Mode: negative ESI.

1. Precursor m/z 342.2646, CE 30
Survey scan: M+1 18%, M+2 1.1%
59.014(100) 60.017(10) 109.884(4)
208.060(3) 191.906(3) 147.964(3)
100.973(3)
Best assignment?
The ion is C19H36NO4-. Estimated probability 0.92. Elutes at 2.6 min.
Fragment ions: 59.014 C2H3O2-

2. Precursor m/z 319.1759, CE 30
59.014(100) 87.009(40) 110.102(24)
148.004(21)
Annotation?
The ion is C15H27O7-. Estimated probability 0.98. Elutes at 2.2 min.
Fragment ions: 87.009 C3H3O3-; 59.014 C2H3O2-

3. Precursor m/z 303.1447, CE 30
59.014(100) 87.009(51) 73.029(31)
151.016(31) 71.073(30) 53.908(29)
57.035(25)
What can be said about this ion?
The ion is C14H23O7-. Estimated probability 0.92. Elutes at 2.3 min.
Fragment ions: 87.009 C3H3O3-; 73.029 C3H5O2-; 59.014 C2H3O2-; 57.035 C3H5O-

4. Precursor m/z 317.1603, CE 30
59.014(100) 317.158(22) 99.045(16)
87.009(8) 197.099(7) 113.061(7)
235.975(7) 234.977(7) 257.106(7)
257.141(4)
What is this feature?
The ion is C15H25O7-. Estimated probability 0.92. Elutes at 2.2 min.
Fragment ions: 317.158 C15H25O7- (precursor); 113.061 C6H9O2-; 99.045 C5H7O2-; 87.009 C3H3O3-; 59.014 C2H3O2-

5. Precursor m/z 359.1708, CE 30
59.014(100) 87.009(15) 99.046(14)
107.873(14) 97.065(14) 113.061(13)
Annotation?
The ion is C17H27O8-. Estimated probability 0.97. Elutes at 2.6 min.
Fragment ions: 113.061 C6H9O2-; 99.046 C5H7O2-; 97.065 C6H9O-; 87.009 C3H3O3-; 59.014 C2H3O2-

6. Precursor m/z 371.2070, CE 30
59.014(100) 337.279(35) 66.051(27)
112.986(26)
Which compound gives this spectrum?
The ion is C19H31O7-. Estimated probability 0.90. Elutes at 2.5 min.
Fragment ions: 59.014 C2H3O2-

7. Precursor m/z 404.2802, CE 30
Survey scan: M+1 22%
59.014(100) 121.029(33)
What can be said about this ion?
The ion is C24H38NO4-. Estimated probability 0.94. Elutes at 2.8 min.
Fragment ions: 121.029 C7H5O2-; 59.014 C2H3O2-

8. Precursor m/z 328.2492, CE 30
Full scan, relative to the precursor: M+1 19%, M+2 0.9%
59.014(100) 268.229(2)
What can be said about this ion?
The ion is C18H34NO4-. Estimated probability 0.99. Elutes at 2.2 min.
Fragment ions: 59.014 C2H3O2-

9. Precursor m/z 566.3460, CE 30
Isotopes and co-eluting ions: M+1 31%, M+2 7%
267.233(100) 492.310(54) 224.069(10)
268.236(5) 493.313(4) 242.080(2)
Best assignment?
The ion is C27H53NO9P-. Class: Glycerophospholipids. Estimated probability 1.00. Elutes at 2.8 min.
Fragment ions: 492.310 C24H47NO7P- (loss of C3H6O2); 267.233 C17H31O2-; 224.069 C7H15NO5P-

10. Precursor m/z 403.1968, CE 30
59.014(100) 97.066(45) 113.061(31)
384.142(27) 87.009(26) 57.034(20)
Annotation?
The ion is C19H31O9-. Estimated probability 0.99. Elutes at 2.8 min.
Fragment ions: 113.061 C6H9O2-; 97.066 C6H9O-; 87.009 C3H3O3-; 59.014 C2H3O2-; 57.034 C3H5O-

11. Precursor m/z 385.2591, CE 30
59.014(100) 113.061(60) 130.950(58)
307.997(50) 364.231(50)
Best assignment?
The ion is C21H37O6-. Estimated probability 0.95. Elutes at 2.4 min.
Fragment ions: 113.061 C6H9O2-; 59.014 C2H3O2-

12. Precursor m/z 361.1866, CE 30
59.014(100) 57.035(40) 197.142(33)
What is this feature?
The ion is C17H29O8-. Estimated probability 0.90. Elutes at 2.3 min.
Fragment ions: 59.014 C2H3O2-; 57.035 C3H5O-

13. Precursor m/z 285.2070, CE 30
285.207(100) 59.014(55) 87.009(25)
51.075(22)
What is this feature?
The ion is C16H29O4-. Estimated probability 0.96. Elutes at 2.5 min.
Fragment ions: 285.207 C16H29O4- (precursor); 87.009 C3H3O3-; 59.014 C2H3O2-

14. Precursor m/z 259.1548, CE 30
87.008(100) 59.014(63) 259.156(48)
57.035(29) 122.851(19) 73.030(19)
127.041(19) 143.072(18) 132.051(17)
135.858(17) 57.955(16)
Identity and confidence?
The ion is C13H23O5-. Estimated probability 0.99. Elutes at 2.4 min.
Fragment ions: 259.156 C13H23O5- (precursor); 143.072 C7H11O3-; 127.041 C6H7O3-; 87.008 C3H3O3-; 73.030 C3H5O2-; 59.014 C2H3O2-; 57.035 C3H5O-

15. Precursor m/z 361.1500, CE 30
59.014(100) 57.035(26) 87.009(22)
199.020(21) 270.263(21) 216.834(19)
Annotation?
The ion is C16H25O9-. Estimated probability 0.98. Elutes at 2.5 min.
Fragment ions: 87.009 C3H3O3-; 59.014 C2H3O2-; 57.035 C3H5O-

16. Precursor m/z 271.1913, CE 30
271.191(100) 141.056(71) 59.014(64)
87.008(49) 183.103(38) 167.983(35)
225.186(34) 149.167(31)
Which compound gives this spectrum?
The ion is C15H27O4-. Estimated probability 0.99. Elutes at 2.1 min.
Fragment ions: 271.191 C15H27O4- (precursor); 225.186 C14H25O2- (loss of CH2O2); 183.103 C10H15O3- (loss of C5H12O); 141.056 C7H9O3-; 87.008 C3H3O3-; 59.014 C2H3O2-

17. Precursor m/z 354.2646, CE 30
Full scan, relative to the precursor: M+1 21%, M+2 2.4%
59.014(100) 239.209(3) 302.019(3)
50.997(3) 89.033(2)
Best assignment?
The ion is C20H36NO4-. Estimated probability 0.98. Elutes at 2.4 min.
Fragment ions: 59.014 C2H3O2-

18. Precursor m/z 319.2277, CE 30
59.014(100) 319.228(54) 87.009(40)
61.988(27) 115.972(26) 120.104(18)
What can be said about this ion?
The ion is C20H31O3-. Estimated probability 0.98. Elutes at 2.2 min.
Fragment ions: 319.228 C20H31O3- (precursor); 87.009 C3H3O3-; 59.014 C2H3O2-

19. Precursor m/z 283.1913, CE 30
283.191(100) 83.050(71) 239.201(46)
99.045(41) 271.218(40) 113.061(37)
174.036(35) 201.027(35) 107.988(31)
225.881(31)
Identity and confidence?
The ion is C16H27O4-. Estimated probability 0.92. Elutes at 2.1 min.
Chance of each structure for C16H28O4 [M-H]-: 10% 4,4-dimethyl-2-nonyl-5-oxooxolane-3-carboxylic acid, CCCCCCCCCC1OC(=O)C(C)(C)C1C(=O)O; 4% 10-Hexyl-11,12-dioxatricyclo[7.2.1.01,6]dodecane-2,3-diol, CCCCCCC1OC23OC1CCC2CCC(O)C3O; 86% something else
Fragment ions: 283.191 C16H27O4- (precursor); 239.201 C15H27O2- (loss of CO2); 113.061 C6H9O2-; 99.045 C5H7O2-; 83.050 C5H7O-

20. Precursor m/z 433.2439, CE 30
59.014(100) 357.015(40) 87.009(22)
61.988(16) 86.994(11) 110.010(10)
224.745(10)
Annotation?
The ion is C21H37O9-. Another ion of the same compound would help confirm this. Estimated probability 0.95. Elutes at 2.4 min.
Fragment ions: 87.009 C3H3O3-; 59.014 C2H3O2-

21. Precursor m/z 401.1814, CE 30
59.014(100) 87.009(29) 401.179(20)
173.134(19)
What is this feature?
The ion is C19H29O9-. Estimated probability 0.91. Elutes at 2.4 min.
Fragment ions: 401.179 C19H29O9- (precursor); 173.134 C13H17-; 87.009 C3H3O3-; 59.014 C2H3O2-

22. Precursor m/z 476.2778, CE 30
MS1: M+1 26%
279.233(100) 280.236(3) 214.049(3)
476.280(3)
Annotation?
Likely formula C23H44NO7P ([M-H]-, ion C23H43NO7P-). Class: Glycerophospholipids. Estimated probability 1.00. Elutes at 2.4 min.
Fragment ions: 476.280 C23H43NO7P- (precursor); 279.233 C18H31O2-

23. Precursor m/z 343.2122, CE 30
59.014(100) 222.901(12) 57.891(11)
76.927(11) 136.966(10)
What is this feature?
The ion is C18H31O6-. Estimated probability 0.93. Elutes at 2.8 min.
Fragment ions: 59.014 C2H3O2-

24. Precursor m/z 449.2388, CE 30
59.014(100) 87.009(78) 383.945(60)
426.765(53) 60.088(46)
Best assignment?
The ion is C21H37O10-. Another ion of the same compound would help confirm this. Estimated probability 0.92. Elutes at 2.6 min.
Fragment ions: 87.009 C3H3O3-; 59.014 C2H3O2-

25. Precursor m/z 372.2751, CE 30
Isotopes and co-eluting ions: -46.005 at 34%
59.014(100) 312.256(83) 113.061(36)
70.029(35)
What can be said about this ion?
The ion is C20H38NO5-. Estimated probability 0.96. Elutes at 2.8 min.
Fragment ions: 113.061 C6H9O2-; 70.029 C3H4NO-; 59.014 C2H3O2-

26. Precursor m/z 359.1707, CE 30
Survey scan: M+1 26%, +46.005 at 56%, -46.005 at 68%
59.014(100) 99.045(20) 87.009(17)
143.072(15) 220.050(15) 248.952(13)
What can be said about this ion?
The ion is C17H27O8-. Estimated probability 0.97. Elutes at 2.2 min.
Fragment ions: 143.072 C7H11O3-; 99.045 C5H7O2-; 87.009 C3H3O3-; 59.014 C2H3O2-

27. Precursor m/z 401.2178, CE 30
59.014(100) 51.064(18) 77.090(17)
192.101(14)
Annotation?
The ion is C20H33O8-. Estimated probability 0.92. Elutes at 2.2 min.
Fragment ions: 59.014 C2H3O2-

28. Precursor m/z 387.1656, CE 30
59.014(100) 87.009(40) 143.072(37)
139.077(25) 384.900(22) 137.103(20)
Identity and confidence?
The ion is C18H27O9-. Estimated probability 0.99. Elutes at 2.6 min.
Fragment ions: 143.072 C7H11O3-; 139.077 C8H11O2-; 87.009 C3H3O3-; 59.014 C2H3O2-

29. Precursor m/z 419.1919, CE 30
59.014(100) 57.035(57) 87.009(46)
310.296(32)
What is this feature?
The ion is C19H31O10-. Estimated probability 0.95. Elutes at 2.4 min.
Fragment ions: 87.009 C3H3O3-; 59.014 C2H3O2-; 57.035 C3H5O-

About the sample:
Species: Caenorhabditis elegans
Instrument: Thermo Orbitrap ID-X Tribrid
Sample: method: negative mode lipidomics, C18; genotype: osm-8(dr170) ptr-23(dr180) double mutant; time: day 1 adult; medium: NGM plates with OP50, 51 mM NaCl; material: whole worms (day 1 adults); chromatography: Reversed phase; Thermo Accucore Vanquish C18+ UHPLC (100 x 2.1mm, 1.5um)
Dataset: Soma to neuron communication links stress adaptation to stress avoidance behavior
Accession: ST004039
